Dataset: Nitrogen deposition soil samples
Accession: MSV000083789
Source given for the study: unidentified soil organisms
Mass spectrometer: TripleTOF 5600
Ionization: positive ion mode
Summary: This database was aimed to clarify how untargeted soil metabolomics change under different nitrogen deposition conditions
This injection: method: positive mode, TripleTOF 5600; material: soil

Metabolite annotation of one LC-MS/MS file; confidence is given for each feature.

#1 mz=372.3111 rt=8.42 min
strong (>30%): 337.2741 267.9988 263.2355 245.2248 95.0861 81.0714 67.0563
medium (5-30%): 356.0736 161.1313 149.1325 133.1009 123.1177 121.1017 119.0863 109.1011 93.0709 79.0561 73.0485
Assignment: [M+NH4]+ of MG 18:2, C21H38O4. Estimated probability 0.97.
Assigned peaks: 81.0714 C6H9+; 93.0709 C7H9+; 95.0861 C7H11+; 109.1011 C8H13+; 119.0863 C9H11+; 121.1017 C9H13+; 123.1177 C9H15+; 133.1009 C10H13+; 149.1325 C11H17+; 245.2248 C18H29+ (C3H13NO4 lost); 263.2355 C18H31O+ (C3H11NO3 lost); 337.2741 C21H37O3+ (H2O + NH3 lost)

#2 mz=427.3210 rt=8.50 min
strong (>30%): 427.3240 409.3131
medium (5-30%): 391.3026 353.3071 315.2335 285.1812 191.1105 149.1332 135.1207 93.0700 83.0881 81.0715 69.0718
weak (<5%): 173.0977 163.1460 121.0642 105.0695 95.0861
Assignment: Tentative composition C28H43O3+. Estimated probability 0.86.
Assigned peaks: 81.0715 C6H9+; 93.0700 C7H9+; 95.0861 C7H11+; 105.0695 C8H9+; 121.0642 C8H9O+; 149.1332 C11H17+; 173.0977 C12H13O+; 315.2335 C21H31O2+ (C7H12O lost); 391.3026 C28H39O+ (2 H2O lost); 409.3131 C28H41O2+ (H2O lost); 427.3240 precursor

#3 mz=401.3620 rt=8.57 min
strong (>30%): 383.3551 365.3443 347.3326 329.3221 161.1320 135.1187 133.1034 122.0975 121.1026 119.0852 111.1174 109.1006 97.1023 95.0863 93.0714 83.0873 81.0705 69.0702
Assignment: Tentative composition C24H49O4+. Estimated probability 0.63.
Assigned peaks: 69.0702 C5H9+; 81.0705 C6H9+; 93.0714 C7H9+; 95.0863 C7H11+; 97.1023 C7H13+; 109.1006 C8H13+; 111.1174 C8H15+; 119.0852 C9H11+; 121.1026 C9H13+; 161.1320 C12H17+; 329.3221 C24H41+ (H8O4 lost); 347.3326 C24H43O+ (3 H2O lost); 365.3443 C24H45O2+ (2 H2O lost); 383.3551 C24H47O3+ (H2O lost)

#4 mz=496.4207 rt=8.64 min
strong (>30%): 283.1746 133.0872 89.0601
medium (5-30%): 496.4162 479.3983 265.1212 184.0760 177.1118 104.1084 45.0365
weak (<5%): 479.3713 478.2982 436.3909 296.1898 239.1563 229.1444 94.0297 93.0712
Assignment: Likely formula C26H54O7 ([M+NH4]+, ion C26H58NO7+). Likely class: Organooxygen compounds. Estimated probability 0.95.
Assigned peaks: 283.1746 C12H27O7+; 479.3983 C26H55O7+ (NH3 lost); 496.4162 precursor
Chance of each structure for C26H54O7 [M+NH4]+: 3,6,9,12,15,18-Hexaoxadotriacontan-1-ol, CCCCCCCCCCCCCCOCCOCCOCCOCCOCCOCCO: 0.30; CCCCCCCCCCCCC(C)OCCOCCOCCOCCOCCOCCO (in silico): 0.07; something else: 0.63

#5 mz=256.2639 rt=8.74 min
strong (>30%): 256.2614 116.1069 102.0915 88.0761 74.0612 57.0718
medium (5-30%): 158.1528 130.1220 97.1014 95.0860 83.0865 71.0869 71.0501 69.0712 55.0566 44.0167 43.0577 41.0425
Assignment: The ion is C16H34NO+. Likely class: Fatty Acyls. Possibly formed in the source. Estimated probability 1.00.
Assigned peaks: 69.0712 C5H9+ (C11H25NO lost); 71.0501 C4H7O+ (C12H27N lost); 71.0869 C5H11+ (C11H23NO lost); 74.0612 C3H8NO+ (C13H26 lost); 83.0865 C6H11+ (C10H23NO lost); 88.0761 C4H10NO+ (C12H24 lost); 95.0860 C7H11+ (C9H23NO lost); 97.1014 C7H13+ (C9H21NO lost); 102.0915 C5H12NO+ (C11H22 lost); 116.1069 C6H14NO+ (C10H20 lost); 130.1220 C7H16NO+ (C9H18 lost); 158.1528 C9H20NO+ (C7H14 lost); 256.2614 precursor

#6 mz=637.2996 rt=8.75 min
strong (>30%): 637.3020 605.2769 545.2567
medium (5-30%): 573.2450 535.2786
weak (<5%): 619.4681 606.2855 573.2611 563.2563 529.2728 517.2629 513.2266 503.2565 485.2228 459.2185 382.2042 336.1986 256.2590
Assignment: Likely formula C37H40N4O6 ([M+H]+, ion C37H41N4O6+). Estimated probability 0.95.
Assigned peaks: 336.1986 C22H26NO2+; 382.2042 C23H28NO4+; 545.2567 C34H33N4O3+ (C3H8O3 lost); 605.2769 C36H37N4O5+ (CH4O lost); 637.3020 precursor
Chance of each structure for C37H40N4O6 [M+H]+: C=Cc1c(C)c2cc3nc(c(CC(=O)OC)c4nc(cc5[nH]c(cc1[nH]2)c(C)c5CC)C(C)=C4C(=O)OC)C(=CCC(=O)OC)C3C: 0.26; C=Cc1c(C)c2cc3nc(c(CCC(=O)OC)c4nc(cc5[nH]c(cc1[nH]2)c(C)c5CC)C(C)=C4C(=O)OC)C(CCC(=O)O)=C3C: 0.03; something else: 0.71

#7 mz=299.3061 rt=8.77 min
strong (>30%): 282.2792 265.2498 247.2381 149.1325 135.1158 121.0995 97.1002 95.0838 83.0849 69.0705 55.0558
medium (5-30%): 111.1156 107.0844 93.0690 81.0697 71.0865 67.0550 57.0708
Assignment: Likely formula C18H38N2O ([M+H]+, ion C18H39N2O+). Estimated probability 0.92.
Assigned peaks: 55.0558 C4H7+; 57.0708 C4H9+; 67.0550 C5H7+; 69.0705 C5H9+; 71.0865 C5H11+; 81.0697 C6H9+; 83.0849 C6H11+; 93.0690 C7H9+; 97.1002 C7H13+; 107.0844 C8H11+ (C10H28N2O lost); 111.1156 C8H15+ (C10H24N2O lost); 135.1158 C10H15+ (C8H24N2O lost); 149.1325 C11H17+ (C7H22N2O lost); 282.2792 C18H36NO+ (NH3 lost)

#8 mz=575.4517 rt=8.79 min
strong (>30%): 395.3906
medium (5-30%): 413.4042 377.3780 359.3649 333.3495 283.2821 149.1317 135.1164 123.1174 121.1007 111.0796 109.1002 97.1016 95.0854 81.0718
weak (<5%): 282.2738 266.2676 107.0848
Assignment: Likely formula C32H62O8 ([M+H]+, ion C32H63O8+). Likely class: Fatty Acyls. Estimated probability 0.92.
Assigned peaks: 95.0854 C7H11+; 97.1016 C7H13+; 107.0848 C8H11+; 109.1002 C8H13+; 111.0796 C7H11O+; 121.1007 C9H13+; 123.1174 C9H15+; 135.1164 C10H15+; 149.1317 C11H17+; 333.3495 C24H45+; 377.3780 C26H49O+ (C6H14O7 lost); 395.3906 C26H51O2+ (C6H12O6 lost)
Chance of each structure for C32H62O8 [M+H]+: 1-(O-Glucopyranosyl)-3-keto-25R-hexacosanol, CC(O)CCCCCCCCCCCCCCCCCCCCCC(=O)CCOC1OC(CO)C(O)C(O)C1O: 0.32; something else: 0.68

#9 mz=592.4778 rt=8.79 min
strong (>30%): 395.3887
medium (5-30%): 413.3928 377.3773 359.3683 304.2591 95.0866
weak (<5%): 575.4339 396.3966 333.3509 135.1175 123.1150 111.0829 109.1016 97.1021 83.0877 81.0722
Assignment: Likely formula C32H62O8 ([M+NH4]+, ion C32H66NO8+). Estimated probability 0.96.
Assigned peaks: 95.0866 C7H11+; 109.1016 C8H13+; 395.3887 C26H51O2+ (C6H15NO6 lost)
Chance of each structure for C32H62O8 [M+NH4]+: 1-(O-Glucopyranosyl)-3-keto-25R-hexacosanol, CC(O)CCCCCCCCCCCCCCCCCCCCCC(=O)CCOC1OC(CO)C(O)C(O)C1O: 0.20; something else: 0.80

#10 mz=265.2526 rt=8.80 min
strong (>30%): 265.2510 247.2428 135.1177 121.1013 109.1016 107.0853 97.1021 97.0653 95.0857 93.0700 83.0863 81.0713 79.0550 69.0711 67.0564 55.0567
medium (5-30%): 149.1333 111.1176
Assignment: The ion is C18H33O+. Estimated probability 1.00.
Assigned peaks: 69.0711 C5H9+ (C13H24O lost); 79.0550 C6H7+ (C12H26O lost); 81.0713 C6H9+ (C12H24O lost); 83.0863 C6H11+ (C12H22O lost); 93.0700 C7H9+ (C11H24O lost); 95.0857 C7H11+ (C11H22O lost); 97.0653 C6H9O+ (C12H24 lost); 97.1021 C7H13+ (C11H20O lost); 107.0853 C8H11+ (C10H22O lost); 109.1016 C8H13+ (C10H20O lost); 111.1176 C8H15+ (C10H18O lost); 121.1013 C9H13+ (C9H20O lost); 135.1177 C10H15+ (C8H18O lost); 149.1333 C11H17+ (C7H16O lost); 247.2428 C18H31+ (H2O lost); 265.2510 precursor

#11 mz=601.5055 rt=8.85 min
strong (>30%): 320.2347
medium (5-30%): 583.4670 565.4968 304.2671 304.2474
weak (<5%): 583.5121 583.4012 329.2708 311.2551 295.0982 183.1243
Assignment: The ion is C36H70KN2O2+. This ion alone may not settle the call. Estimated probability 0.94.
Assigned peaks: 320.2347 C18H35KNO+

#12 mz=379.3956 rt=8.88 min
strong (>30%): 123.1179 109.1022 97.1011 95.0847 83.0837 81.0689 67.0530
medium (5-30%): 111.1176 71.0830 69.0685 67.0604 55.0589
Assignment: The ion is C26H51O+. Estimated probability 0.95.
Assigned peaks: 67.0530 C5H7+; 81.0689 C6H9+; 95.0847 C7H11+; 97.1011 C7H13+; 109.1022 C8H13+; 111.1176 C8H15+; 123.1179 C9H15+
Chance of each structure for C26H50O [M+H]+: hexacos-3-en-2-one, CCCCCCCCCCCCCCCCCCCCCCC=CC(C)=O: 0.42; something else: 0.58

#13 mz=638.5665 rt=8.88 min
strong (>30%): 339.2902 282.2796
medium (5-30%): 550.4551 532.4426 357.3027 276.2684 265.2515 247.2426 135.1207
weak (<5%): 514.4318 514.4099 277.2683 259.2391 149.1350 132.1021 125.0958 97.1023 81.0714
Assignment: The ion is C39H76NO5+. Estimated probability 0.99.
Assigned peaks: 97.1023 C7H13+; 125.0958 C8H13O+; 247.2426 C18H31+; 265.2515 C18H33O+; 276.2684 C19H34N+; 282.2796 C18H36NO+; 339.2902 C21H39O3+; 357.3027 C21H41O4+

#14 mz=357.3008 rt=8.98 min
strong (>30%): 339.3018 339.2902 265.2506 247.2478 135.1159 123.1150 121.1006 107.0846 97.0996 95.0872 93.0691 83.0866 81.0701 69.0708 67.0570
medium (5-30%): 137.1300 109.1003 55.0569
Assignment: [M+H]+ of MG 18:1, C21H40O4. Estimated probability 0.97.
Assigned peaks: 69.0708 C5H9+; 81.0701 C6H9+; 83.0866 C6H11+; 93.0691 C7H9+; 95.0872 C7H11+; 107.0846 C8H11+; 109.1003 C8H13+; 121.1006 C9H13+; 135.1159 C10H15+; 339.2902 C21H39O3+ (H2O lost)

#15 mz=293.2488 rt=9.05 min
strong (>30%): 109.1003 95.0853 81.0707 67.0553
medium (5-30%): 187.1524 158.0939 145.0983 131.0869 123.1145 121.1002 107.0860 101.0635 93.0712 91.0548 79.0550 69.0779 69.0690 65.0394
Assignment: The ion is C19H33O2+. Estimated probability 1.00.
Assigned peaks: 65.0394 C5H5+; 67.0553 C5H7+; 69.0690 C5H9+; 79.0550 C6H7+; 81.0707 C6H9+; 91.0548 C7H7+; 93.0712 C7H9+; 95.0853 C7H11+ (C12H22O2 lost); 107.0860 C8H11+ (C11H22O2 lost); 109.1003 C8H13+ (C11H20O2 lost); 121.1002 C9H13+ (C10H20O2 lost); 131.0869 C10H11+ (C9H22O2 lost)

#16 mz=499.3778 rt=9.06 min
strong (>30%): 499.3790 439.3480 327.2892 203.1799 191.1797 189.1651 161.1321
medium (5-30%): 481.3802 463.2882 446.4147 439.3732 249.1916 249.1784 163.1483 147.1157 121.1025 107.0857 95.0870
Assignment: The ion is C32H51O4+. Estimated probability 1.00.
Assigned peaks: 95.0870 C7H11+; 107.0857 C8H11+; 121.1025 C9H13+; 147.1157 C11H15+; 161.1321 C12H17+; 163.1483 C12H19+; 189.1651 C14H21+; 191.1797 C14H23+; 203.1799 C15H23+; 327.2892 C20H39O3+ (C12H12O lost); 499.3790 precursor

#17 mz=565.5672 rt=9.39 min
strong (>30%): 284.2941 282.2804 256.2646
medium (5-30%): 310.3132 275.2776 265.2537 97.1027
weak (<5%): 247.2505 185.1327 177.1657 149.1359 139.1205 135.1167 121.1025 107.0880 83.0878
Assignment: The ion is C36H73N2O2+. Estimated probability 0.97.
Assigned peaks: 97.1027 C7H13+; 256.2646 C16H34NO+; 265.2537 C18H33O+; 282.2804 C18H36NO+; 284.2941 C18H38NO+; 310.3132 C20H40NO+
Chance of each structure for C36H72N2O2 [M+H]+: CCCCCCCCCCCCCCCCCC(=O)NC(C)NC(=O)CCCCCCCCCCCCCCC (in silico): 0.15; something else: 0.85

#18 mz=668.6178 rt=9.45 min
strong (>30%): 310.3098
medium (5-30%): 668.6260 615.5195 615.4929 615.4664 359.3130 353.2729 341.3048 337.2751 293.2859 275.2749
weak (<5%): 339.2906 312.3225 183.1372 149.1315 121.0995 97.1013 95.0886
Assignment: The ion is C41H82NO5+. Estimated probability 0.98.
Assigned peaks: 275.2749 C20H35+; 293.2859 C20H37O+; 310.3098 C20H40NO+; 337.2751 C21H37O3+; 339.2906 C21H39O3+; 341.3048 C21H41O3+; 359.3130 C21H43O4+; 668.6260 precursor

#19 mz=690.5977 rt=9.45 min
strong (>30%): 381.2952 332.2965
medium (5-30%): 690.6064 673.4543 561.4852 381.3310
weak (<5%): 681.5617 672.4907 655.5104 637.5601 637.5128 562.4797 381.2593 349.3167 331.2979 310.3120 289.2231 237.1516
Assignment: The ion is C41H81NNaO5+. This ion alone may not settle the call. Estimated probability 0.90.
Assigned peaks: 310.3120 C20H40NO+; 332.2965 C22H38NO+; 381.2952 C21H42NaO4+; 561.4852 C34H66NaO4+ (C7H15NO lost); 562.4797 C33H65NNaO4+ (C8H16O lost); 690.6064 precursor

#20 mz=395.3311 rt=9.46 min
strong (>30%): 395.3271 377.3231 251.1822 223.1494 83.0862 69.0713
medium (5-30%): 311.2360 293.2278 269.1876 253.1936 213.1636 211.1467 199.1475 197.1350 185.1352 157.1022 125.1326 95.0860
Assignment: Likely formula C28H42O ([M+H]+, ion C28H43O+). Likely class: Steroids and steroid derivatives. Estimated probability 0.74.
Assigned peaks: 69.0713 C5H9+; 83.0862 C6H11+; 95.0860 C7H11+; 125.1326 C9H17+; 157.1022 C12H13+; 199.1475 C15H19+ (C13H24O lost); 211.1467 C16H19+ (C12H24O lost); 213.1636 C16H21+ (C12H22O lost); 223.1494 C17H19+ (C11H24O lost); 251.1822 C19H23+ (C9H20O lost); 253.1936 C19H25+ (C9H18O lost); 293.2278 C22H29+ (C6H14O lost); 311.2360 C22H31O+ (C6H12 lost); 377.3231 C28H41+ (H2O lost); 395.3271 precursor
Chance of each structure: CC(C)C(C)C=CC(C)C1CC=C2C3=C(CCC21C)C1(C)CCC(O)CC1=CC3 as [M+H]+: 0.34; Cerevisterol, CC(C)C(C)C=CC(C)C1CCC2C3=CC(O)C4(O)CC(O)CCC4(C)C3CCC21C as [M+H-2H2O]+: 0.14; something else: 0.52

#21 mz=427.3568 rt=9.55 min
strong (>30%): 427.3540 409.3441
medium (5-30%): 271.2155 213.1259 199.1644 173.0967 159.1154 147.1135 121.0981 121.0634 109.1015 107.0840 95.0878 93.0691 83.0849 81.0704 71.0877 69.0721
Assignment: The ion is C29H47O2+. Estimated probability 0.96.
Assigned peaks: 81.0704 C6H9+; 83.0849 C6H11+; 93.0691 C7H9+; 109.1015 C8H13+; 173.0967 C12H13O+; 213.1259 C15H17O+; 409.3441 C29H45O+ (H2O lost); 427.3540 precursor

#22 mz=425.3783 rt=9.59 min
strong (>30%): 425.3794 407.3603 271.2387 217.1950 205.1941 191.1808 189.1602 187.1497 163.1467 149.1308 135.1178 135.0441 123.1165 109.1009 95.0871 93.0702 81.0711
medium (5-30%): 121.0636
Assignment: The ion is C30H49O+. Estimated probability 0.99.
Assigned peaks: 81.0711 C6H9+; 93.0702 C7H9+; 95.0871 C7H11+; 109.1009 C8H13+; 121.0636 C8H9O+; 123.1165 C9H15+; 135.1178 C10H15+; 187.1497 C14H19+; 191.1808 C14H23+; 205.1941 C15H25+; 217.1950 C16H25+; 425.3794 precursor
Chance of each structure: Betulin, C=C(C)C1CCC2(CO)CCC3(C)C(CCC4C5(C)CCC(O)C(C)(C)C5CCC43C)C12 as [M+H-H2O]+: 0.10; Lupenone, C=C(C)C1CCC2(C)CCC3(C)C(CCC4C5(C)CCC(=O)C(C)(C)C5CCC43C)C12 as [M+H]+: 0.04; something else: 0.86

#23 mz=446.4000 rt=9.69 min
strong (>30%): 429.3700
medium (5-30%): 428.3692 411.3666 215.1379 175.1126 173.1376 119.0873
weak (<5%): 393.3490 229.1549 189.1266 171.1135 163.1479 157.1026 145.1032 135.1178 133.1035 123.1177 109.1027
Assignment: Tentative composition C29H52NO2+. Estimated probability 0.90.
Assigned peaks: 163.1479 C12H19+; 175.1126 C12H15O+; 393.3490 C29H45+ (2 H2O + NH3 lost); 411.3666 C29H47O+ (H2O + NH3 lost); 429.3700 C29H49O2+ (NH3 lost)

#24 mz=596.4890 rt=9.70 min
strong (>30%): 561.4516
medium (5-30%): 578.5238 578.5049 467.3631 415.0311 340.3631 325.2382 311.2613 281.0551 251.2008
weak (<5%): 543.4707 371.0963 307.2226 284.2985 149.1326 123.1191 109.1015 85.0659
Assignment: The ion is C35H66NO6+. Estimated probability 1.00.
Assigned peaks: 109.1015 C8H13+; 251.2008 C16H27O2+; 325.2382 C19H33O4+; 561.4516 C35H61O5+ (H2O + NH3 lost)

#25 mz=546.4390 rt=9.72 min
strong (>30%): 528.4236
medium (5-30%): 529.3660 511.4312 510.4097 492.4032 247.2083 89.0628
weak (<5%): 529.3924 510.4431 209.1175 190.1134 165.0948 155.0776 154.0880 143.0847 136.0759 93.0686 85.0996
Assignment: No confident match or formula.

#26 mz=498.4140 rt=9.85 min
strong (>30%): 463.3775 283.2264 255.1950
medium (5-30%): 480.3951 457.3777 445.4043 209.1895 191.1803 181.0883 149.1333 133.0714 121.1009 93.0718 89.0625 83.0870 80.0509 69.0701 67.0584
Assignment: The ion is C29H56NO5+. Estimated probability 0.98.
Assigned peaks: 69.0701 C5H9+; 83.0870 C6H11+; 121.1009 C9H13+; 149.1333 C11H17+; 191.1803 C14H23+; 209.1895 C14H25O+; 255.1950 C15H27O3+; 283.2264 C17H31O3+; 463.3775 C29H51O4+ (H2O + NH3 lost)

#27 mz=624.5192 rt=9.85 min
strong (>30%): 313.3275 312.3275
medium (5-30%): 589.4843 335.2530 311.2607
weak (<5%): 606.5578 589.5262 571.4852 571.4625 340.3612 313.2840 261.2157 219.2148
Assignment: The ion is C37H70NO6+. Likely class: Glycerolipids. Estimated probability 0.95.
Assigned peaks: 311.2607 C19H35O3+; 312.3275 C20H42NO+; 589.4843 C37H65O5+ (H2O + NH3 lost)

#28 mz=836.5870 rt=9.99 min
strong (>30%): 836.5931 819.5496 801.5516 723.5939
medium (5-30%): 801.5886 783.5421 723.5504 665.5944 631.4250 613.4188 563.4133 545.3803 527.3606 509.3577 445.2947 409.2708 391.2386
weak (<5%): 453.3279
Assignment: No annotation.

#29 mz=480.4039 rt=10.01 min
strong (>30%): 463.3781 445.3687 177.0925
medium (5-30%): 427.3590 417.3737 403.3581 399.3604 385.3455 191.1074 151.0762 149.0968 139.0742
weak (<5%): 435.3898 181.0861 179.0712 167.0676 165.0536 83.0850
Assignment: The ion is C29H54NO4+. Estimated probability 1.00.
Assigned peaks: 139.0742 C8H11O2+; 149.0968 C10H13O+; 151.0762 C9H11O2+; 165.0536 C9H9O3+; 177.0925 C11H13O2+; 179.0712 C10H11O3+; 181.0861 C10H13O3+; 191.1074 C12H15O2+; 385.3455 C27H45O+ (C2H9NO3 lost); 399.3604 C28H47O+ (CH7NO3 lost); 403.3581 C27H47O2+ (C2H7NO2 lost); 417.3737 C28H49O2+ (CH5NO2 lost); 427.3590 C29H47O2+ (2 H2O + NH3 lost); 445.3687 C29H49O3+ (H2O + NH3 lost); 463.3781 C29H51O4+ (NH3 lost)
